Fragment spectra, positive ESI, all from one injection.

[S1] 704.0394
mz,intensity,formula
84.9577,22,
195.1182,7,
230.0322,11,C8H9ClN3O3+
294.9877,17,
383.8841,9,
392.1064,10,
429.8088,10,
432.9322,6,
453.9868,7,
463.8717,10,
468.3942,10,
483.5289,9,
510.2882,5,
515.7540,12,
541.9996,7,
556.9468,7,
558.0283,9,
569.9228,6,C13H7ClF2NO20+
578.1967,16,
582.0202,6,
600.7626,6,
602.0187,37,
622.0256,12,
623.0264,7,
639.9667,10,
644.0059,100,C16H17ClF2N3O20+
657.9787,10,
685.9750,19,
ID: Best formula C19H21ClF3N3O20 as [M+H]+; not identified further. Eluted at 95 s.

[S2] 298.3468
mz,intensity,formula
84.9596,3,
87.1051,5,
99.9846,5,
102.1264,5,
138.0537,5,
140.9206,6,
152.9726,6,
158.9283,10,
162.1339,8,
175.8857,4,
177.0092,5,
186.2211,100,C12H28N+
188.2286,7,
194.9522,5,
195.7675,5,
209.9494,7,
216.9529,5,
239.9143,7,
256.8547,10,
298.3486,80,precursor
ID: The ion is C20H44N+. Class: Organonitrogen compounds. Eluted at 348 s.

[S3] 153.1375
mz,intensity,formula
81.0425,4,
96.0805,14,C6H10N+
98.0835,3,
107.0479,3,
111.0925,8,C6H11N2+
124.1132,3,
125.1104,2,
153.1385,100,precursor
ID: The ion is C9H17N2+. Eluted at 401 s.

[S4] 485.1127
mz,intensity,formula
81.0676,2,
90.9731,3,
128.9535,3,
185.8848,3,
189.0667,2,
210.0508,5,
228.2334,3,
243.9387,2,
255.0733,2,
255.1836,2,
261.0426,5,
283.0563,1,
306.1647,4,C21H21FN+
312.3052,4,
345.2441,2,
347.0375,3,
357.0640,5,
359.1916,2,
376.9302,3,
485.1112,100,precursor
ID: The ion is C23H21F3N2NaO3S+. Another ion of the same compound would help confirm this. Eluted at 409 s.

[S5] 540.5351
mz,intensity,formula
79.0532,3,
84.0625,3,
86.1025,3,
88.0730,14,
102.0895,3,
128.9523,4,
181.0865,3,
182.0821,3,
200.9516,56,
240.2734,3,
256.2636,85,C16H34NO+
257.2636,5,
264.2677,5,C18H34N+
268.9354,3,
274.2752,9,C16H36NO2+
275.2753,4,
277.2159,3,
283.2640,30,C18H35O2+
284.2949,48,C18H38NO+
302.3081,3,
311.2205,3,
311.2960,72,C20H39O2+
312.2986,24,
313.2989,4,
404.9632,4,
428.8840,4,
491.2394,3,
540.5339,100,precursor
ID: The ion is C34H70NO3+. Eluted at 413 s.

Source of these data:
MS platform: maXis
Run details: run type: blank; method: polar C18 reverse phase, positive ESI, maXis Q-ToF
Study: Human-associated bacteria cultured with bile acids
